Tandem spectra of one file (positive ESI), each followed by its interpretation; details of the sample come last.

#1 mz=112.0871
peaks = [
    (112.0873,10000,"C5H10N3+ precursor"),
    (71.0608,2288,"C3H7N2+ loss of C2H3N"),
    (95.0607,1273,"C5H7N2+ loss of NH3"),
    (70.0654,1246,"C4H8N+ loss of CH2N2"),
    (56.0501,607,"C3H6N+ loss of C2H4N2"),
    (101.8509,591),
    (65.0441,505)
]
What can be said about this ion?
The ion is C5H10N3+. Estimated probability 1.00. Retention 9.1 min.

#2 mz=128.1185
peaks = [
    (111.0919,10000,"C6H11N2+ loss of NH3"),
    (70.0655,2002,"C4H8N+ loss of C2H6N2"),
    (128.1185,1085,"C6H14N3+ precursor"),
    (59.0609,950,"C2H7N2+ loss of C4H7N"),
    (85.0763,427,"C4H9N2+ loss of C2H5N"),
    (60.0449,377),
    (83.0606,266)
]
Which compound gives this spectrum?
The ion is C6H14N3+. Estimated probability 1.00. Retention 9.1 min.
Candidates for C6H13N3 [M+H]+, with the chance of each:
(2-methyl-1,4,5,6-tetrahydropyrimidin-6-yl)methanamine, CC1=NCCC(CN)N1 12%
3-(3-aminopropylamino)propanenitrile, N#CCCNCCCN 6%
not listed 82%

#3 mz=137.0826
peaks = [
    (98.0714,10000,"C4H8N3+ loss of C2HN"),
    (122.0716,4707),
    (56.0500,4172,"C3H6N+ loss of C3H3N3"),
    (98.0478,3894),
    (81.0451,2091,"C4H5N2+ loss of C2H4N2"),
    (97.0763,1746,"C5H9N2+ loss of CN2"),
    (58.0292,1464),
    (57.0453,1180,"C2H5N2+ loss of C4H4N2"),
    (95.0605,1064,"C5H7N2+ loss of CH2N2"),
    (121.0762,1036),
    (99.0557,751),
    (96.0558,698,"C4H6N3+ loss of C2H3N"),
    (57.0214,694),
    (82.0654,537,"C5H8N+ loss of CHN3")
]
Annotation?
The ion is C6H9N4+. Estimated probability 0.99. Retention 9.1 min.

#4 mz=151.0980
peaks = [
    (112.0872,10000,"C5H10N3+ loss of C2HN"),
    (112.0510,6934),
    (136.0874,3586),
    (111.0670,3137,"C4H7N4+ loss of C3H4"),
    (111.0918,2410,"C6H11N2+ loss of CN2"),
    (85.0399,2068),
    (95.0606,1810,"C5H7N2+ loss of C2H4N2"),
    (70.0403,1774),
    (110.0716,1646,"C5H8N3+ loss of C2H3N"),
    (111.0794,1193),
    (68.0498,1014,"C4H6N+ loss of C3H5N3"),
    (109.0759,981,"C6H9N2+ loss of CH2N2"),
    (70.0655,965,"C4H8N+ loss of C3H3N3"),
    (85.0762,874,"C4H9N2+ loss of C3H2N2")
]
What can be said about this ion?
The ion is C7H11N4+. Estimated probability 0.98. Retention 9.1 min.

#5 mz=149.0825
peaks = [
    (67.0295,10000,"C3H3N2+ loss of C4H6N2"),
    (108.0685,2062,"C6H8N2+•"),
    (149.0824,1151,"C7H9N4+ precursor"),
    (122.0716,914,"C6H8N3+ loss of HCN"),
    (140.0824,306),
    (107.0604,276)
]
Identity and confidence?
The ion is C7H9N4+. Estimated probability 1.00. Retention 9.1 min.

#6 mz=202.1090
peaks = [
    (161.0824,10000,"C8H9N4+ loss of C2H3N"),
    (202.1092,1831,"C10H12N5+ precursor"),
    (179.0932,1472),
    (128.1438,1372),
    (120.0560,1354,"C6H6N3+ loss of C4H6N2"),
    (124.0873,446,"C6H10N3+ loss of C4H2N2"),
    (79.0294,376),
    (121.0641,364),
    (162.0877,337),
    (93.0450,287),
    (114.9564,272),
    (119.0613,229),
    (68.0498,224),
    (134.0715,211)
]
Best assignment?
The ion is C10H12N5+. Estimated probability 0.96. Retention 9.1 min.

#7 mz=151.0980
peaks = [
    (151.0980,10000,"C7H11N4+ precursor"),
    (111.0795,5073),
    (110.0714,4348,"C5H8N3+ loss of C2H3N"),
    (69.0451,1757,"C3H5N2+ loss of C4H6N2"),
    (67.0295,1703,"C3H3N2+ loss of C4H8N2"),
    (124.0873,1300,"C6H10N3+ loss of HCN"),
    (109.0761,1267,"C6H9N2+ loss of CH2N2"),
    (134.0716,1188,"C7H8N3+ loss of NH3"),
    (68.0329,1008),
    (83.0605,846,"C4H7N2+ loss of C3H4N2"),
    (81.0450,822,"C4H5N2+ loss of C3H6N2"),
    (84.0559,811,"C3H6N3+ loss of C4H5N"),
    (122.0715,761,"C6H8N3+ loss of CH3N")
]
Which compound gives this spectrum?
The ion is C7H11N4+. Estimated probability 1.00. Retention 9.1 min.

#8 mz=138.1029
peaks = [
    (98.0715,10000,"C4H8N3+ loss of C3H4"),
    (58.0293,4739),
    (122.0715,4136,"C6H8N3+ loss of CH4"),
    (99.0554,1671),
    (123.0919,1565),
    (95.0605,1379,"C5H7N2+ loss of C2H5N"),
    (98.0478,1310),
    (97.0763,1305,"C5H9N2+ loss of C2H3N"),
    (81.0450,1203,"C4H5N2+ loss of C3H7N"),
    (116.9722,945),
    (57.0452,935,"C2H5N2+ loss of C5H7N"),
    (99.0920,906,"C5H11N2+ loss of C2HN"),
    (56.0501,747,"C3H6N+ loss of C4H6N2"),
    (82.0654,678,"C5H8N+ loss of C2H4N2")
]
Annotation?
The ion is C7H12N3+. Estimated probability 0.99. Retention 9.1 min.

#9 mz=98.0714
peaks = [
    (81.0450,10000,"C4H5N2+ loss of NH3"),
    (98.0715,9819,"C4H8N3+ precursor"),
    (57.0453,3406,"C2H5N2+ loss of C2H3N"),
    (54.0344,2566,"C3H4N+ loss of CH4N2"),
    (82.0483,771),
    (82.0653,532),
    (71.0608,262)
]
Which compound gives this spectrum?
The ion is C4H8N3+. Estimated probability 1.00. Retention 9.1 min.

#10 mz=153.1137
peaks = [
    (112.0872,10000,"C5H10N3+ loss of C2H3N"),
    (153.1139,5283,"C7H13N4+ precursor"),
    (112.0508,4419),
    (136.0874,4326,"C7H10N3+ loss of NH3"),
    (111.0670,3320,"C4H7N4+ loss of C3H6"),
    (111.0920,2903,"C6H11N2+ loss of CH2N2"),
    (95.0605,2081,"C5H7N2+ loss of C2H6N2"),
    (70.0404,1693),
    (110.0714,1613,"C5H8N3+ loss of C2H5N"),
    (70.0655,1383,"C4H8N+ loss of C3H5N3"),
    (85.0399,1234),
    (71.0608,1207,"C3H7N2+ loss of C4H6N2"),
    (111.0797,1127),
    (68.0499,839,"C4H6N+ loss of C3H7N3")
]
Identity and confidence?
The ion is C7H13N4+. Estimated probability 0.99. Retention 9.1 min.

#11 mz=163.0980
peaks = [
    (124.0876,10000,"C6H10N3+ loss of C2HN"),
    (83.0242,9497),
    (125.0825,6069,"C5H9N4+ loss of C3H2"),
    (148.0877,3406),
    (122.0716,3193,"C6H8N3+ loss of C2H3N"),
    (124.0513,3081),
    (83.0606,2463,"C4H7N2+ loss of C4H4N2"),
    (107.0606,1323,"C6H7N2+ loss of C2H4N2"),
    (81.0449,1140,"C4H5N2+ loss of C4H6N2"),
    (149.0826,990,"C7H9N4+ loss of CH2"),
    (82.0528,836),
    (98.0717,793,"C4H8N3+ loss of C4H3N"),
    (123.0916,782,"C7H11N2+ loss of CN2"),
    (56.0501,601,"C3H6N+ loss of C5H5N3")
]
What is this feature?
The ion is C8H11N4+. Estimated probability 0.98. Retention 9.1 min.

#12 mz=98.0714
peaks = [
    (81.0450,10000,"C4H5N2+ loss of NH3"),
    (98.0715,9971,"C4H8N3+ precursor"),
    (57.0453,2964,"C2H5N2+ loss of C2H3N"),
    (54.0344,2683,"C3H4N+ loss of CH4N2"),
    (71.0610,257)
]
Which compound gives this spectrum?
The ion is C4H8N3+. Estimated probability 1.00. Retention 9.1 min.

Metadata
Species: Homo sapiens
Instrument: Q Exactive
Sample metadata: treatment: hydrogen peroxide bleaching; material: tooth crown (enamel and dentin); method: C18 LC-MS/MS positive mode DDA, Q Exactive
Data set: phase 3 300 human teeth samples
